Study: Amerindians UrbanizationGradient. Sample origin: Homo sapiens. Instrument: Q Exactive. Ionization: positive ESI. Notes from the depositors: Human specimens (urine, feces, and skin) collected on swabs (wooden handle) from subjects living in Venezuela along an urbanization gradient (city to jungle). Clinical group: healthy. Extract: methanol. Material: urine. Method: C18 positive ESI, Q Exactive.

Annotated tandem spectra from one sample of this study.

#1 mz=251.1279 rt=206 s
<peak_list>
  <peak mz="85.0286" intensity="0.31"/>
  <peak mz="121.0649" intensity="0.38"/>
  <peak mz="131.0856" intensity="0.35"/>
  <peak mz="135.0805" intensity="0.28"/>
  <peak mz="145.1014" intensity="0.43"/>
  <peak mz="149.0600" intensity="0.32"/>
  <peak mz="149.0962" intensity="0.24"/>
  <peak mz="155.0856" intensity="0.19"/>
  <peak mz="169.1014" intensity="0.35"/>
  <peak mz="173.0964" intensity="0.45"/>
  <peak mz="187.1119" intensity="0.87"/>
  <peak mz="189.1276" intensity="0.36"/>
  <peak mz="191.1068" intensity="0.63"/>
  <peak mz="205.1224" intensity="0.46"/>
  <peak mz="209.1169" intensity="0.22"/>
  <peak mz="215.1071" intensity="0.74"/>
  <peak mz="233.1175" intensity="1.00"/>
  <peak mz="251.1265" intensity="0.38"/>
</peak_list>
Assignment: The ion is C14H19O4+.
Peak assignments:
  85.0286: C4H5O2+ (loss of C10H14O2)
  121.0649: C8H9O+ (loss of C6H10O3)
  131.0856: C10H11+ (loss of C4H8O4)
  135.0805: C9H11O+ (loss of C5H8O3)
  145.1014: C11H13+ (loss of C3H6O4)
  149.0600: C9H9O2+ (loss of C5H10O2)
  149.0962: C10H13O+ (loss of C4H6O3)
  155.0856: C12H11+ (loss of C2H8O4)
  169.1014: C13H13+ (loss of CH6O4)
  173.0964: C12H13O+ (loss of C2H6O3)
  187.1119: C13H15O+ (loss of CH2O2 + H2O)
  189.1276: C13H17O+ (loss of CH2O3)
  191.1068: C12H15O2+ (loss of C2H4O2)
  205.1224: C13H17O2+ (loss of CH2O2)
  209.1169: C12H17O3+ (loss of C2H2O)
  215.1071: C14H15O2+ (loss of 2 H2O)
  233.1175: C14H17O3+ (loss of H2O)
  251.1265: precursor

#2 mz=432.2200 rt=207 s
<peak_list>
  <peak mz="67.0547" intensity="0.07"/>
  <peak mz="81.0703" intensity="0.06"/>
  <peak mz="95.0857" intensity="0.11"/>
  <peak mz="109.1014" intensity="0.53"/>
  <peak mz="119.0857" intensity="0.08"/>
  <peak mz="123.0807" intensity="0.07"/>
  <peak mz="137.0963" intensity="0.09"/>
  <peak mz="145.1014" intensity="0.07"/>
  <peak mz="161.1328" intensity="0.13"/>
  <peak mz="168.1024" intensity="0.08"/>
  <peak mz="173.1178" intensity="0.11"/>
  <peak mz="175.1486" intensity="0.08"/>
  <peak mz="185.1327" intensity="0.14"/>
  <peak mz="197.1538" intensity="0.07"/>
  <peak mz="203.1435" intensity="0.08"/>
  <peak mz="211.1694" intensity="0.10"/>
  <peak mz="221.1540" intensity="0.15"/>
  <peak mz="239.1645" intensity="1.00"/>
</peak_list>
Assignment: The ion is C20H34NO9+.
Peak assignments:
  67.0547: C5H7+
  81.0703: C6H9+
  95.0857: C7H11+
  109.1014: C8H13+
  119.0857: C9H11+
  123.0807: C8H11O+
  137.0963: C9H13O+
  145.1014: C11H13+
  161.1328: C12H17+
  168.1024: C9H14NO2+
  173.1178: C9H17O3+
  175.1486: C13H19+
  185.1327: C14H17+
  197.1538: C12H21O2+
  203.1435: C14H19O+
  211.1694: C13H23O2+
  221.1540: C14H21O2+
  239.1645: C14H23O3+ (loss of C6H11NO6)

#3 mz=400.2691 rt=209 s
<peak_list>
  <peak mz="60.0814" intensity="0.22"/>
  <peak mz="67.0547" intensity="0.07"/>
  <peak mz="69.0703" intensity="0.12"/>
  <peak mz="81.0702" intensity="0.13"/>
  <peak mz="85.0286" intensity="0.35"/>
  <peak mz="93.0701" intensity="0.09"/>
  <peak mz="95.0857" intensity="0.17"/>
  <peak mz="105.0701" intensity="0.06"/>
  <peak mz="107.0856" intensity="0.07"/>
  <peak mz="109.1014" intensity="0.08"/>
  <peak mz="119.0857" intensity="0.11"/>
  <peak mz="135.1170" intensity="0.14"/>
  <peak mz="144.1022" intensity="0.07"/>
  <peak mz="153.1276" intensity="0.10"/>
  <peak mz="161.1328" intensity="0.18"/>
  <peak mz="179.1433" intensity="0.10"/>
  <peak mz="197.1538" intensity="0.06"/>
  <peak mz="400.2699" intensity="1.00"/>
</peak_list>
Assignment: [M+H]+ of CAR 14:2;O2, C21H37NO6 (rule-based lipid annotation).
Peak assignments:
  60.0814: C3H10N+
  67.0547: C5H7+
  69.0703: C5H9+
  81.0702: C6H9+
  85.0286: C4H5O2+
  93.0701: C7H9+
  95.0857: C7H11+
  105.0701: C8H9+
  107.0856: C8H11+
  109.1014: C8H13+
  119.0857: C9H11+
  135.1170: C10H15+
  144.1022: C7H14NO2+
  153.1276: C10H17O+
  161.1328: C12H17+
  179.1433: C12H19O+
  197.1538: C12H21O2+
  400.2699: precursor

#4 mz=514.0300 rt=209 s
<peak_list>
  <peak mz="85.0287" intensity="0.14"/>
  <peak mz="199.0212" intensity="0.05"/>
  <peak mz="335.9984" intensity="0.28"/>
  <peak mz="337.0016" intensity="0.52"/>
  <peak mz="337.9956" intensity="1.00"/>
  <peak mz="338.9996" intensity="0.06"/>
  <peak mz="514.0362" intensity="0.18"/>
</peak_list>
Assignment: Unassigned.

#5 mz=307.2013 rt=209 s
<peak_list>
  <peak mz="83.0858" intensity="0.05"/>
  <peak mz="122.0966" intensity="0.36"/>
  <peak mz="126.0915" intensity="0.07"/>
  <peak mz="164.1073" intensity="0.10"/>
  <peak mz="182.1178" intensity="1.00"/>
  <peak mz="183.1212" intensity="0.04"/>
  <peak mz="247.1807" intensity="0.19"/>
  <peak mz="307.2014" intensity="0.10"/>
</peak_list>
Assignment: Ion formula probably C17H27N2O3+.
Peak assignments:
  83.0858: C6H11+
  122.0966: C8H12N+ (loss of C9H15NO3)
  126.0915: C7H12NO+ (loss of C10H15NO2)
  164.1073: C10H14NO+ (loss of C7H13NO2)
  182.1178: C10H16NO2+ (loss of C7H11NO)
  247.1807: C15H23N2O+ (loss of C2H4O2)
  307.2014: precursor

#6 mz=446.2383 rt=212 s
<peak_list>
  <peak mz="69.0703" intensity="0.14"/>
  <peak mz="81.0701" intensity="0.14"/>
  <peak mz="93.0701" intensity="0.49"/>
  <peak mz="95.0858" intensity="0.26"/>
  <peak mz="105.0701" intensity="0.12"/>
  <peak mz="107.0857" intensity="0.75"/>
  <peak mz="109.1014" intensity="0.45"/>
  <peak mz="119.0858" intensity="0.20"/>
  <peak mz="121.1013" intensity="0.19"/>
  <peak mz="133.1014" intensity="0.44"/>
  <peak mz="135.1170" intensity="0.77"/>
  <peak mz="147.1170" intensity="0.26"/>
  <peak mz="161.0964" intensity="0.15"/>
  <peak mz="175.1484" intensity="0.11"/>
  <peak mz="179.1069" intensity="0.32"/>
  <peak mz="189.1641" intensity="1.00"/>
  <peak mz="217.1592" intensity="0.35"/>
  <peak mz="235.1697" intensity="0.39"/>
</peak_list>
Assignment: C21H36NO9+; most likely C21H32O9 as [M+NH4]+. No structure assigned.
Peak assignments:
  69.0703: C5H9+
  81.0701: C6H9+
  93.0701: C7H9+
  95.0858: C7H11+
  105.0701: C8H9+
  107.0857: C8H11+
  109.1014: C8H13+
  119.0858: C9H11+
  121.1013: C9H13+
  133.1014: C10H13+
  135.1170: C10H15+
  147.1170: C11H15+
  161.0964: C11H13O+
  175.1484: C13H19+
  179.1069: C11H15O2+
  189.1641: C14H21+
  217.1592: C15H21O+
  235.1697: C15H23O2+

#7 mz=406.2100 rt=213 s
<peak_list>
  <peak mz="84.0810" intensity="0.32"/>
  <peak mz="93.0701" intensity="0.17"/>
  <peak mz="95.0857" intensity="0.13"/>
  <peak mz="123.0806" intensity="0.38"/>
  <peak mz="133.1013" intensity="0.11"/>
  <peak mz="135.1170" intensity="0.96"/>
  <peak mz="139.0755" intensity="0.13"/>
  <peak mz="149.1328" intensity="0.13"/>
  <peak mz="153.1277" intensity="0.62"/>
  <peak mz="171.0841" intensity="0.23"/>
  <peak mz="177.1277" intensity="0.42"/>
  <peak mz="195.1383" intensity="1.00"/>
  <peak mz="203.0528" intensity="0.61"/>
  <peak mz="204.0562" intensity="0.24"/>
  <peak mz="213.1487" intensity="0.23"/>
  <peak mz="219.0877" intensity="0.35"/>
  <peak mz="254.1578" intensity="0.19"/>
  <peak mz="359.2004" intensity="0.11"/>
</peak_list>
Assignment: The ion is C18H32NO9+.
Peak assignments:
  93.0701: C7H9+
  95.0857: C7H11+
  123.0806: C8H11O+
  133.1013: C10H13+
  135.1170: C10H15+
  139.0755: C8H11O2+
  149.1328: C11H17+
  153.1277: C10H17O+
  177.1277: C12H17O+
  195.1383: C12H19O2+
  213.1487: C12H21O3+ (loss of C6H11NO6)
  219.0877: C9H15O6+ (loss of C9H17NO3)

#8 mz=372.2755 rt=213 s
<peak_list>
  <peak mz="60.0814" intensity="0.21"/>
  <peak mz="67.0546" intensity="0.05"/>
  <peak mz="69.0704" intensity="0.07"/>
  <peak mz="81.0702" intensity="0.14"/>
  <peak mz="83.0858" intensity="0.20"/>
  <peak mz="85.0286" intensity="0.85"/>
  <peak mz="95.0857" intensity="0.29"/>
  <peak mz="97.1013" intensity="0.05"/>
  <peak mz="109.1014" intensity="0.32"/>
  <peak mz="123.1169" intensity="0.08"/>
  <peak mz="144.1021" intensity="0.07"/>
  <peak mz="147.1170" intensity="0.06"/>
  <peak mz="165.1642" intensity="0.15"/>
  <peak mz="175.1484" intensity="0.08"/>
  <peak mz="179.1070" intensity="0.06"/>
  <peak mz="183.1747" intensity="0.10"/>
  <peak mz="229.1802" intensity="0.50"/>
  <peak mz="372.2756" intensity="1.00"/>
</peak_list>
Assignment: Lipid: CAR 13:1;O (C20H37NO5, [M+H]+). Only the carbons, unsaturation and extra oxygens of the chain are known.
Peak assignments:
  60.0814: C3H10N+
  67.0546: C5H7+
  69.0704: C5H9+
  81.0702: C6H9+
  83.0858: C6H11+
  85.0286: C4H5O2+
  95.0857: C7H11+
  97.1013: C7H13+
  109.1014: C8H13+
  123.1169: C9H15+
  144.1021: C7H14NO2+
  147.1170: C11H15+
  165.1642: C12H21+
  175.1484: C13H19+ (loss of C7H19NO5)
  179.1070: C11H15O2+ (loss of C9H23NO3)
  183.1747: C12H23O+ (loss of C8H15NO4)
  229.1802: C13H25O3+ (loss of C7H13NO2)
  372.2756: precursor

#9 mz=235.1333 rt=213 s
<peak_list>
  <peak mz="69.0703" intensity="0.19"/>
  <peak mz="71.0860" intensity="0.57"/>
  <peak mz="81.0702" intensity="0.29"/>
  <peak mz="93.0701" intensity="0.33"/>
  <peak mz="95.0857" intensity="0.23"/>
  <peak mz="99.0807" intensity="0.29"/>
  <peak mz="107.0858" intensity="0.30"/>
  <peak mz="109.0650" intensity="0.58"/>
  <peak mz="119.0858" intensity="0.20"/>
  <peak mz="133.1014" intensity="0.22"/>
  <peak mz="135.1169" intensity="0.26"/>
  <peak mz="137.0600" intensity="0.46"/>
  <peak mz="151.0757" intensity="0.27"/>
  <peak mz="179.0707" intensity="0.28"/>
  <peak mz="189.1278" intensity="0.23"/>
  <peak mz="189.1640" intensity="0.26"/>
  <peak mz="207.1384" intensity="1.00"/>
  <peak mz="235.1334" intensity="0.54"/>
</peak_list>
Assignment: The ion is C14H19O3+.
Peak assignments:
  69.0703: C5H9+ (loss of C9H10O3)
  71.0860: C5H11+ (loss of C9H8O3)
  81.0702: C6H9+ (loss of C8H10O3)
  93.0701: C7H9+ (loss of C7H10O3)
  95.0857: C7H11+ (loss of C7H8O3)
  99.0807: C6H11O+ (loss of C8H8O2)
  107.0858: C8H11+ (loss of C6H8O3)
  109.0650: C7H9O+ (loss of C7H10O2)
  119.0858: C9H11+ (loss of C5H8O3)
  133.1014: C10H13+ (loss of C4H6O3)
  135.1169: C10H15+ (loss of C4H4O3)
  137.0600: C8H9O2+ (loss of C6H10O)
  151.0757: C9H11O2+ (loss of C5H8O)
  179.0707: C10H11O3+ (loss of C4H8)
  189.1278: C13H17O+ (loss of CH2O2)
  207.1384: C13H19O2+ (loss of CO)
  235.1334: precursor

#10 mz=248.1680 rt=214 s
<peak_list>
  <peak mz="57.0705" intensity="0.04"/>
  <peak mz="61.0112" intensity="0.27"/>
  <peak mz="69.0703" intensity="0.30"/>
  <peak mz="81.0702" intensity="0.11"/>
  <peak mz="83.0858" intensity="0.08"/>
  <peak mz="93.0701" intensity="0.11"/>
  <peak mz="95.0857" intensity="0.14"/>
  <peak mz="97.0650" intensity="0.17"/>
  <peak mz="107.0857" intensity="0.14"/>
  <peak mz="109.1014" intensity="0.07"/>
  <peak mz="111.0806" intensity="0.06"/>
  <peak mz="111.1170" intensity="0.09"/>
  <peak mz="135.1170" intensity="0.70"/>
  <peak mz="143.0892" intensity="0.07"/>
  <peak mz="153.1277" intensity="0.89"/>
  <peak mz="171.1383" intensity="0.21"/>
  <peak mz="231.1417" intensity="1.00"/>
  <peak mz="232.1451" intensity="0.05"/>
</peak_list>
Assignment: The ion is C12H26NO2S+.
Peak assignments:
  57.0705: C4H9+ (loss of C8H17NO2S)
  61.0112: C2H5S+ (loss of C10H21NO2)
  69.0703: C5H9+ (loss of C7H17NO2S)
  81.0702: C6H9+ (loss of C6H17NO2S)
  83.0858: C6H11+ (loss of C6H15NO2S)
  93.0701: C7H9+ (loss of C5H17NO2S)
  95.0857: C7H11+ (loss of C5H15NO2S)
  97.0650: C6H9O+ (loss of C6H17NOS)
  107.0857: C8H11+ (loss of C4H15NO2S)
  109.1014: C8H13+ (loss of C4H13NO2S)
  111.0806: C7H11O+ (loss of C5H15NOS)
  111.1170: C8H15+ (loss of C4H11NO2S)
  135.1170: C10H15+ (loss of C2H11NO2S)
  143.0892: C8H15S+ (loss of C4H11NO2)
  153.1277: C10H17O+ (loss of C2H9NOS)
  171.1383: C10H19O2+ (loss of C2H7NS)
  231.1417: C12H23O2S+ (loss of NH3)

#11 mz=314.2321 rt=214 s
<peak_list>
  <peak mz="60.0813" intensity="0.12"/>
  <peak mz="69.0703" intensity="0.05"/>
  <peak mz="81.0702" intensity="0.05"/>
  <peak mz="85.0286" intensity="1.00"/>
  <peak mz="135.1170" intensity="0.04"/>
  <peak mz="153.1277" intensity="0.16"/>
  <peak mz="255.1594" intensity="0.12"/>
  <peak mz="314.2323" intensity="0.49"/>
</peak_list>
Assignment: CAR 10:1, C17H31NO4, [M+H]+; acylcarnitine by its class-specific fragments.
Peak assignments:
  60.0813: C3H10N+
  69.0703: C5H9+
  81.0702: C6H9+
  85.0286: C4H5O2+
  135.1170: C10H15+ (loss of C7H17NO4)
  153.1277: C10H17O+ (loss of C7H15NO3)
  255.1594: C14H23O4+ (loss of C3H9N)
  314.2323: precursor

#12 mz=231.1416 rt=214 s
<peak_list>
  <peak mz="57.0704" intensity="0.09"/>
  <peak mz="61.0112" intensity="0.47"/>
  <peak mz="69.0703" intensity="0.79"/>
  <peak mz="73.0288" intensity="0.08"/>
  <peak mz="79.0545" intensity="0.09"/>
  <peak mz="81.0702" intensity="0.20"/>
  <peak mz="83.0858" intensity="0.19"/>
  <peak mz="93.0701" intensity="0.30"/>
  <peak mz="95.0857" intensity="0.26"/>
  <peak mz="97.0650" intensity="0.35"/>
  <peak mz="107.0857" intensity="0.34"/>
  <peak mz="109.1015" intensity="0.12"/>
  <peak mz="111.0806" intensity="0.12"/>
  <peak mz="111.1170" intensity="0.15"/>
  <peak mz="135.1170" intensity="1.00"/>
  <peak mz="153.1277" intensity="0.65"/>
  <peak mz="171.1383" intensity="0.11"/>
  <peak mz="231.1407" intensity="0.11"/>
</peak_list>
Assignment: The ion is C12H23O2S+.
Peak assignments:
  57.0704: C4H9+ (loss of C8H14O2S)
  61.0112: C2H5S+ (loss of C10H18O2)
  69.0703: C5H9+ (loss of C7H14O2S)
  73.0288: C3H5O2+ (loss of C9H18S)
  79.0545: C6H7+ (loss of C6H16O2S)
  81.0702: C6H9+ (loss of C6H14O2S)
  83.0858: C6H11+ (loss of C6H12O2S)
  93.0701: C7H9+ (loss of C5H14O2S)
  95.0857: C7H11+ (loss of C5H12O2S)
  97.0650: C6H9O+ (loss of C6H14OS)
  107.0857: C8H11+ (loss of C4H12O2S)
  109.1015: C8H13+ (loss of C4H10O2S)
  111.0806: C7H11O+ (loss of C5H12OS)
  111.1170: C8H15+ (loss of C4H8O2S)
  135.1170: C10H15+ (loss of C2H8O2S)
  153.1277: C10H17O+ (loss of C2H6OS)
  171.1383: C10H19O2+ (loss of C2H4S)
  231.1407: precursor
